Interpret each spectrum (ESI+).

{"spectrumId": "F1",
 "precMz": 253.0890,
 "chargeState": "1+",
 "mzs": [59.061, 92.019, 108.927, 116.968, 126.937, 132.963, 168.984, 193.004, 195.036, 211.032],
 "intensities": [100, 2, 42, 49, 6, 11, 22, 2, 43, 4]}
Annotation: Not annotated. RT 428 s.

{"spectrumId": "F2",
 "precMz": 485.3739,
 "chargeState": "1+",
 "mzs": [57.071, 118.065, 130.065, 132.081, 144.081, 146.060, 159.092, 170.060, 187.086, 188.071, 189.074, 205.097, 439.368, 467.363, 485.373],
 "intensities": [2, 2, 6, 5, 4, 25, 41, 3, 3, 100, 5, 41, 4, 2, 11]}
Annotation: [M+H]+ of C30H48N2O3; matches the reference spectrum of CCCCCCCCCCCCCCCCCCC(=O)NC(Cc1c[nH]c2ccccc12)C(=O)O. Chain isomers are possible. RT 428 s.
Peak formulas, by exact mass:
- 485.373: C30H49N2O3+ precursor
- 439.368: C29H47N2O+
- 205.097: C11H13N2O2+
- 188.071: C11H10NO2+
- 187.086: C11H11N2O+
- 170.060: C11H8NO+
- 159.092: C10H11N2+
- 146.060: C9H8NO+
- 144.081: C10H10N+
- 132.081: C9H10N+
- 130.065: C9H8N+
- 118.065: C8H8N+

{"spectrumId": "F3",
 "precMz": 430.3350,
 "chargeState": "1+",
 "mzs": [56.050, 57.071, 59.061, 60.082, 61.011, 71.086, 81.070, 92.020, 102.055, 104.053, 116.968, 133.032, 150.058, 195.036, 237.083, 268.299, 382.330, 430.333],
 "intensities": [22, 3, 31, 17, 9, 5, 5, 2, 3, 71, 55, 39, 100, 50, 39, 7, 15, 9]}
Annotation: Ion C24H48NO3S+, likely [M+H]+ of C24H47NO3S; structure open. Likely class: Carboxylic acids and derivatives. Estimated probability 0.99. RT 431 s.
Peak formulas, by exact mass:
- 430.333: C24H48NO3S+ precursor
- 150.058: C5H12NO2S+
- 133.032: C5H9O2S+
- 104.053: C4H10NS+
- 81.070: C6H9+
- 71.086: C5H11+
- 61.011: C2H5S+
- 60.082: C3H10N+
- 56.050: C3H6N+
Chance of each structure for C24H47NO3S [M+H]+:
- Met-C19:0, CCCCCCCCCCCCCCCCCCC(=O)NC(CCSC)C(=O)O (in silico) 0.12
- none of these 0.88

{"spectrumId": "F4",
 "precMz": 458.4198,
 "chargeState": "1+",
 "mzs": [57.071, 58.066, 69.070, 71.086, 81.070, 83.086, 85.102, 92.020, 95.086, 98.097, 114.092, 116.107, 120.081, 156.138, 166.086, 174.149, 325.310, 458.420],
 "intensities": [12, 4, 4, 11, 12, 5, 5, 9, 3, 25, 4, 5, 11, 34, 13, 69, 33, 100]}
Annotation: The ion is C27H56NO4+. Likely class: Fatty Acyls. Estimated probability 0.98. RT 435 s.
Peak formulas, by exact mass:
- 458.420: C27H56NO4+ precursor
- 174.149: C9H20NO2+
- 156.138: C9H18NO+
- 120.081: C8H10N+
- 116.107: C6H14NO+
- 114.092: C6H12NO+
- 98.097: C6H12N+
- 95.086: C7H11+
- 85.102: C6H13+
- 83.086: C6H11+
- 81.070: C6H9+
- 71.086: C5H11+
- 69.070: C5H9+
- 58.066: C3H8N+
- 57.071: C4H9+

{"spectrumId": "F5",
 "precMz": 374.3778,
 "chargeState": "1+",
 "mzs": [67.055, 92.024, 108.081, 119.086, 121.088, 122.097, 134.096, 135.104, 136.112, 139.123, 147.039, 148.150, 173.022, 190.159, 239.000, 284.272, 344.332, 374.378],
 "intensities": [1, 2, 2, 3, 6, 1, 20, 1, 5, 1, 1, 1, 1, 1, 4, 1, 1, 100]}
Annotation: The ion is C26H48N+. Estimated probability 1.00. RT 435 s.
Peak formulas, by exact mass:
- 374.378: C26H48N+ precursor
- 344.332: C24H42N+
- 190.159: C13H20N+
- 136.112: C9H14N+
- 134.096: C9H12N+
- 122.097: C8H12N+
- 121.088: C8H11N+•
- 119.086: C9H11+
- 108.081: C7H10N+

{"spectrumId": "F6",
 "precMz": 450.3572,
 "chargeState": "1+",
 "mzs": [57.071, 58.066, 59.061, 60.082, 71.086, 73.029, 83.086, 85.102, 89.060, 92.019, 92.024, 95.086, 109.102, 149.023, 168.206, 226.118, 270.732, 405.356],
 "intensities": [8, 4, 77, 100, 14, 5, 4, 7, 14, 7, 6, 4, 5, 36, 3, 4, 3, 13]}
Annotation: The ion is C27H48NO4+. This ion alone may not settle the call. Estimated probability 0.93. RT 437 s.
Peak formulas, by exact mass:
- 149.023: C8H5O3+
- 109.102: C8H13+
- 95.086: C7H11+
- 85.102: C6H13+
- 83.086: C6H11+
- 73.029: C3H5O2+
- 71.086: C5H11+
- 57.071: C4H9+

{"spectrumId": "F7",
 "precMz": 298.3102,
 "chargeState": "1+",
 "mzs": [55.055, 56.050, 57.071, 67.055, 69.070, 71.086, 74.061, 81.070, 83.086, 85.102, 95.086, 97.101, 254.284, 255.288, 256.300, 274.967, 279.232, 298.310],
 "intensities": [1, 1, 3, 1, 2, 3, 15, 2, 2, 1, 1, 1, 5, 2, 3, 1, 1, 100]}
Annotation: The ion is C19H40NO+. Estimated probability 1.00. RT 441 s.
Peak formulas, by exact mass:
- 298.310: C19H40NO+ precursor
- 256.300: C17H38N+
- 254.284: C17H36N+
- 95.086: C7H11+
- 85.102: C6H13+
- 83.086: C6H11+
- 81.070: C6H9+
- 74.061: C3H8NO+
- 71.086: C5H11+
- 69.070: C5H9+
- 67.055: C5H7+
- 57.071: C4H9+
- 56.050: C3H6N+

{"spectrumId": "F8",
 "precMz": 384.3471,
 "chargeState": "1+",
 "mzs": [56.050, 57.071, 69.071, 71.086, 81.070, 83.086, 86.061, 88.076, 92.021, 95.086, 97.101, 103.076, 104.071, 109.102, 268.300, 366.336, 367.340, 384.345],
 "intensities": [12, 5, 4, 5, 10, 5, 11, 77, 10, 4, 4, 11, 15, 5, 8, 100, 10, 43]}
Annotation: Ion C23H46NO3+, likely [M+H]+ of C23H45NO3; structure open. Estimated probability 0.79. RT 441 s.
Peak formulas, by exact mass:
- 384.345: C23H46NO3+ precursor
- 366.336: C23H44NO2+
- 268.300: C18H38N+
- 109.102: C8H13+
- 104.071: C4H10NO2+
- 103.076: C5H11O2+
- 95.086: C7H11+
- 88.076: C4H10NO+
- 86.061: C4H8NO+
- 83.086: C6H11+
- 81.070: C6H9+
- 71.086: C5H11+
- 57.071: C4H9+
- 56.050: C3H6N+
Chance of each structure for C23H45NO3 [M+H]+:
- Serinolamide A, CCCCCCCCCCCCCC=CCCC(=O)N(C)C(CO)COC 0.35
- 1-[bis(2-hydroxyethyl)amino]nonadec-10-en-2-one, CCCCCCCCC=CCCCCCCCC(=O)CN(CCO)CCO 0.06
- none of these 0.59

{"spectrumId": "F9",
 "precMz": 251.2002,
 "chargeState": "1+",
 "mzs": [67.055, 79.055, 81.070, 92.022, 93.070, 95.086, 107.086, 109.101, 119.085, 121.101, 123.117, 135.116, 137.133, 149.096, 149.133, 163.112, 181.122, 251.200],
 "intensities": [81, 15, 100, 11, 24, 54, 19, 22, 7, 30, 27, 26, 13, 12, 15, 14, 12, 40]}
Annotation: The ion is C16H27O2+. Likely class: Fatty Acyls. Estimated probability 1.00. RT 444 s.
Peak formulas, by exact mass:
- 251.200: C16H27O2+ precursor
- 163.112: C11H15O+
- 149.133: C11H17+
- 149.096: C10H13O+
- 137.133: C10H17+
- 135.116: C10H15+
- 123.117: C9H15+
- 121.101: C9H13+
- 119.085: C9H11+
- 109.101: C8H13+
- 107.086: C8H11+
- 95.086: C7H11+
- 93.070: C7H9+
- 81.070: C6H9+
- 79.055: C6H7+
- 67.055: C5H7+

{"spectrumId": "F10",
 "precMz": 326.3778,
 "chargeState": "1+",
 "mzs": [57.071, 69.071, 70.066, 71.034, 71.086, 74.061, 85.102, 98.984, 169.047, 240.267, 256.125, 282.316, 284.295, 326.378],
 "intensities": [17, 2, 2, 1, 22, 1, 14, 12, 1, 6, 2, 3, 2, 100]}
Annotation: The ion is C22H48N+. Likely class: Organonitrogen compounds. Estimated probability 0.99. RT 454 s.
Peak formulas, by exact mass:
- 326.378: C22H48N+ precursor
- 282.316: C19H40N+
- 85.102: C6H13+
- 71.086: C5H11+
- 69.071: C5H9+
- 57.071: C4H9+

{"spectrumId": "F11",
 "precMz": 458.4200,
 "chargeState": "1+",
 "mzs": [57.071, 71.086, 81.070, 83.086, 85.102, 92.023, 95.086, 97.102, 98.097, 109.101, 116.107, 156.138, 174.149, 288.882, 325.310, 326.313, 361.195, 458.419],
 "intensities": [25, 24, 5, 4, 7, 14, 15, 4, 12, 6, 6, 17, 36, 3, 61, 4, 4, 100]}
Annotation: The ion is C27H56NO4+. Likely class: Fatty Acyls. Estimated probability 0.98. RT 455 s.
Peak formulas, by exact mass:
- 458.419: C27H56NO4+ precursor
- 325.310: C21H41O2+
- 174.149: C9H20NO2+
- 156.138: C9H18NO+
- 116.107: C6H14NO+
- 109.101: C8H13+
- 98.097: C6H12N+
- 97.102: C7H13+
- 95.086: C7H11+
- 85.102: C6H13+
- 83.086: C6H11+
- 81.070: C6H9+
- 71.086: C5H11+
- 57.071: C4H9+

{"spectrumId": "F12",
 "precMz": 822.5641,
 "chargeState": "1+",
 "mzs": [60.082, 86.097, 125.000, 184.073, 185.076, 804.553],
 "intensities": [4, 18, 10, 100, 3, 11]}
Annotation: Ion C46H81NO9P+, likely [M+H]+ of C46H80NO9P; structure open. Likely class: Glycerophospholipids. Estimated probability 0.91. RT 456 s.
Peak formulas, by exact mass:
- 804.553: C46H79NO8P+
- 184.073: C5H15NO4P+
- 125.000: C2H6O4P+
- 86.097: C5H12N+

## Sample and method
Species: Homo sapiens
MS platform: Q-Exactive MS
Study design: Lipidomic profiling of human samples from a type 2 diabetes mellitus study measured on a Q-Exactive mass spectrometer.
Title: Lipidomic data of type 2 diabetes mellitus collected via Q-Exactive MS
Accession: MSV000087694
